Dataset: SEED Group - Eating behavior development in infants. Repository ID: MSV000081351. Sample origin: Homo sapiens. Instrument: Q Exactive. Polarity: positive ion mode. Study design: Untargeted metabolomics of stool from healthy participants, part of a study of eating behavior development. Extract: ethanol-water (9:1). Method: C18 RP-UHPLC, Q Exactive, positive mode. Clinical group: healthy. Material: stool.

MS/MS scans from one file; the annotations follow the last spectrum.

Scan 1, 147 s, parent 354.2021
70.0654,220 = C4H8N+
84.0809,217 = C5H10N+
85.0285,127 = C4H5O2+
86.0966,82 = C5H12N+
88.0757,206 = C4H10NO+
124.0759,125 = C7H10NO+
178.0861,158 = C10H12NO2+
214.1073,159 = C10H16NO4+
308.1962,726 = C16H26N3O3+ (loss of CH2O2)
354.2003,999 = precursor
Scan 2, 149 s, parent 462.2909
57.0340,54 = C3H5O+
86.0966,57
87.0441,188 = C4H7O2+
89.0598,999 = C4H9O2+
101.0597,119 = C5H9O2+
103.0390,54 = C4H7O3+
133.0860,626
159.1492,122
177.1121,151 = C8H17O4+
445.2642,92 = C19H41O11+ (loss of NH3)
Scan 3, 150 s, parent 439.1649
55.0183,116 = C3H3O+
60.0448,464 = C2H6NO+
130.0651,999 = C9H8N+
157.0760,149 = C10H9N2+
175.0867,182 = C10H11N2O+
227.0816,320
255.0762,248
262.1183,210 = C13H16N3O3+
290.1129,211 = C14H16N3O4+
334.1216,114 = C16H20N3O3S+
Scan 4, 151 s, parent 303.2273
70.0654,96 = C4H8N+
116.0705,38
126.1277,60 = C8H16N+
144.1020,95 = C7H14NO2+
144.1383,999 = C8H18NO+
145.1418,36
159.0917,130 = C10H11N2+
160.0953,43
285.1229,47
303.2271,166 = precursor
Scan 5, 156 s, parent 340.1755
60.0812,92 = C3H10N+
85.0285,999 = C4H5O2+
89.0598,61 = C4H9O2+
105.0699,157 = C8H9+
133.0648,323 = C9H9O+
151.0753,75 = C9H11O2+
161.0598,174 = C10H9O2+
235.0966,65 = C13H15O4+
253.0669,58
340.1758,426 = precursor
Scan 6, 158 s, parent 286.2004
60.0812,102 = C3H10N+
70.0654,36
84.0809,36
85.0285,999 = C4H5O2+
86.0965,49 = C5H12N+
125.0960,84 = C8H13O+
144.1020,30
227.1277,103 = C12H19O4+ (loss of C3H9N)
244.9358,96
286.2011,355 = precursor
Scan 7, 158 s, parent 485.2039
74.0603,999 = C3H8NO+
130.0652,851 = C9H8N+
157.0760,206 = C10H9N2+
175.0866,224 = C10H11N2O+
187.0865,286 = C11H11N2O+
241.0971,210 = C14H13N2O2+
269.0919,419 = C15H13N2O3+
276.1339,269 = C14H18N3O3+
304.1284,386 = C15H18N3O4+
366.1451,174 = C20H20N3O4+
Scan 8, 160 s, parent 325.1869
86.0965,205 = C5H12N+
149.0710,172 = C8H9N2O+
166.0977,154 = C8H12N3O+
177.0659,929 = C9H9N2O2+
194.0925,748 = C9H12N3O2+
195.0766,219 = C9H11N2O3+
262.1548,999 = C14H20N3O2+ (loss of CH5NO2)
290.1495,94 = C15H20N3O3+ (loss of H2O + NH3)
308.1599,976 = C15H22N3O4+ (loss of NH3)
325.1863,328 = precursor
Scan 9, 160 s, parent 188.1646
71.0494,169 = C4H7O+
72.0810,999 = C4H10N+
86.0965,536 = C5H12N+
104.1070,372 = C5H14NO+ (loss of C5H8O)
118.0862,538 = C5H12NO2+ (loss of C5H10)
132.1019,87 = C6H14NO2+ (loss of C4H8)
142.1227,126 = C8H16NO+ (loss of C2H6O)
142.1590,84 = C9H20N+ (loss of CH2O2)
146.0811,88
188.1623,79 = precursor
Scan 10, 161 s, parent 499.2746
69.0338,176 = C4H5O+
83.0492,125 = C5H7O+
87.0441,493 = C4H7O2+
89.0597,999 = C4H9O2+
99.0440,401 = C5H7O2+
111.0440,252 = C6H7O2+
125.0596,102 = C7H9O2+
133.0859,490
155.0702,188 = C8H11O3+
249.1171,179
Scan 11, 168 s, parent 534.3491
70.0654,74
87.0441,462 = C4H7O2+
89.0597,999 = C4H9O2+
102.0549,167
103.0390,559 = C4H7O3+
131.0703,173 = C6H11O3+
133.0859,580
147.0652,94 = C6H11O4+
175.0966,91 = C8H15O4+
177.1121,136 = C8H17O4+
Scan 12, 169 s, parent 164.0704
55.0547,95 = C4H7+
56.9652,147
57.0704,183
89.0598,152
100.0243,93
119.0188,52
136.0758,999 = C8H10NO+ (loss of CO)
137.0794,51
142.0351,65
164.0707,275 = precursor
Scan 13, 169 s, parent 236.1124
57.0340,126 = C3H5O+
84.0808,55
112.0393,103
124.0758,433
126.0915,71
159.0653,999 = C7H11O4+ (loss of C2H7NO2)
191.0816,88
212.9643,142
213.9228,111
217.0977,110
Scan 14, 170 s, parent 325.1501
69.0702,80 = C5H9+
103.0389,83 = C4H7O3+
131.0703,81 = C6H11O3+
169.0972,247 = C8H13N2O2+
194.0560,120 = C8H8N3O3+
196.1081,91 = C9H14N3O2+
197.0921,276 = C9H13N2O3+
206.0561,192 = C9H8N3O3+
262.1184,999 = C13H16N3O3+ (loss of CH5NO2)
308.1234,262 = C14H18N3O5+ (loss of NH3)
Scan 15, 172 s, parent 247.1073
130.0652,347 = C9H8N+ indolylmethyl (quinolinium)
146.0601,225 = C9H8NO+
159.0918,958 = C10H11N2+ tryptophan immonium
170.0601,119 = C11H8NO+ (loss of C2H7NO2)
182.1541,392
187.0867,135 = C11H11N2O+ (loss of C2H4O2)
188.0707,999 = C11H10NO2+ (*C(Cc1c[nH]c2ccccc12)C(=O)O)
200.1646,340
201.1023,626 = C12H13N2O+ (loss of CH2O2)
205.0973,155 = C11H13N2O2+ (loss of C2H2O)
Scan 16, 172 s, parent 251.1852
56.9652,53
57.0340,65 = C3H5O+
59.0496,999 = C3H7O+
70.0654,65
84.0809,52
85.0285,138 = C4H5O2+
86.0965,64
98.9754,65
117.0911,127 = C6H13O2+
124.0758,57
Scan 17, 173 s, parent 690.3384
70.0654,309 = C4H8N+
86.0965,45 = C5H12N+
104.0528,34
116.0706,132 = C5H10NO2+
146.0634,28
213.1234,999 = C10H17N2O3+
214.1268,56
217.1005,36
245.0952,60
301.1207,27
Scan 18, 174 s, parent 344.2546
70.0654,90 = C4H8N+
72.0810,58 = C4H10N+
84.0808,66 = C5H10N+
85.0285,69 = C4H5O2+
86.0965,999 = C5H12N+
89.0597,286
133.0859,183
199.1805,478 = C11H23N2O+
227.1756,143 = C12H23N2O2+
327.2008,71
Scan 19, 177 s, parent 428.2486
70.0654,91
86.0965,129
87.0441,513 = C4H7O2+
89.0597,799 = C4H9O2+
103.0389,999 = C4H7O3+
131.0703,177 = C6H11O3+
133.0859,532
147.0652,129 = C6H11O4+
177.1122,107 = C8H17O4+
428.2482,168 = precursor
Scan 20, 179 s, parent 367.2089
70.0654,81 = C4H8N+
86.0965,65 = C5H12N+
167.0816,143 = C8H11N2O2+
195.0765,188 = C9H11N2O3+
219.0878,128 = C10H11N4O2+
254.1247,483 = C10H16N5O3+
262.1548,868 = C14H20N3O2+
263.1581,66
308.1599,630 = C15H22N3O4+ (loss of CH5N3)
367.2090,999 = precursor

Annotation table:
1 (354.2021): Best formula C17H27N3O5 as [M+H]+; not identified further.
2 (462.2909): Ion formula C19H44NO11+; adduct and structure open.
3 (439.1649): Ion C19H27N4O6S+, likely [M+H]+ of C19H26N4O6S; structure open. Class: Carboxylic acids and derivatives.
Structure candidates for C19H26N4O6S [M+H]+, most likely first: CSCCC(NC(=O)C(CC1(O)C=Nc2ccccc21)NC(=O)C(N)CO)C(=O)O (in silico) 0.12 | not listed 0.88
4 (303.2273): Ion C15H31N2O4+, likely [M+H]+ of C15H30N2O4; structure open. Class: Carboxylic acids and derivatives.
5 (340.1755): Ion formula C17H26NO6+; adduct and structure open. Class: Fatty Acyls.
6 (286.2004): [M+H]+ of CAR 8:1, C15H27NO4 (rule-based lipid annotation).
7 (485.2039): Ion C24H29N4O7+, likely [M+H]+ of C24H28N4O7; structure open.
8 (325.1869): Ion formula C15H25N4O4+; adduct and structure open. Class: Carboxylic acids and derivatives.
9 (188.1646): Ion C10H22NO2+, likely [M+H]+ of C10H21NO2; structure open.
Structure candidates for C10H21NO2 [M+H]+, most likely first: 2-(pentan-2-ylamino)pentanoic acid, CCCC(C)NC(CCC)C(=O)O 0.06 | 3-methyl-2-(pentan-2-ylamino)butanoic acid, CCCC(C)NC(C(=O)O)C(C)C 0.04 | not listed 0.90
10 (499.2746): Ion C22H43O12+, likely [M+H]+ of C22H42O12; structure open.
Structure candidates for C22H42O12 [M+H]+, most likely first: OCCOCCOCCOCCOC1COC2C(OCCOCCOCCOCCO)COC12 0.43 | O=C(CCCCC(=O)OCCOCCOCCOCCO)OCCOCCOCCOCCO 0.11 | not listed 0.46
11 (534.3491): Ion C23H52NO12+, likely [M+NH4]+ of C23H48O12; structure open. Class: Organooxygen compounds.
Structure candidates for C23H48O12 [M+NH4]+, most likely first: COCCOCCOCCOCCOCCOCCOCCOCCOCCOCCOCCO 0.43 | CC(O)COCCOCCOCCOCCOCCOCCOCCOCCOCCOCCO 0.04 | not listed 0.53
12 (164.0704): Ion formula C9H10NO2+; adduct and structure open.
13 (236.1124): Ion formula C9H18NO6+; adduct and structure open.
14 (325.1501): Ion formula C14H21N4O5+; adduct and structure open. Class: Carboxylic acids and derivatives.
15 (247.1073): Level 2: N-Acetyltryptophan | C13H14N2O3 | [M+H]+ | CC(=O)NC(Cc1c[nH]c2ccccc12)C(=O)O. Class: Organic acids and derivatives > Carboxylic acids and derivatives.
16 (251.1852): Ion C12H27O5+, likely [M+H]+ of C12H26O5; structure open. Class: Organooxygen compounds.
Structure candidates for C12H26O5 [M+H]+, most likely first: Tetrapropylene glycol, CC(O)COC(C)COC(C)COC(C)CO 0.48 | CC(O)COC(C)COCC(C)OCC(C)O 0.04 | not listed 0.48
17 (690.3384): Ion formula C30H52N5O11S+; adduct and structure open.
18 (344.2546): Ion C17H34N3O4+, likely [M+H]+ of C17H33N3O4; structure open. Class: Polypeptides.
19 (428.2486): Best ion formula, uncertain: C18H38NO10+.
20 (367.2089): C16H27N6O4+ fits the precursor and fragments; [M+H]+ of C16H26N6O4. Structure not assigned.
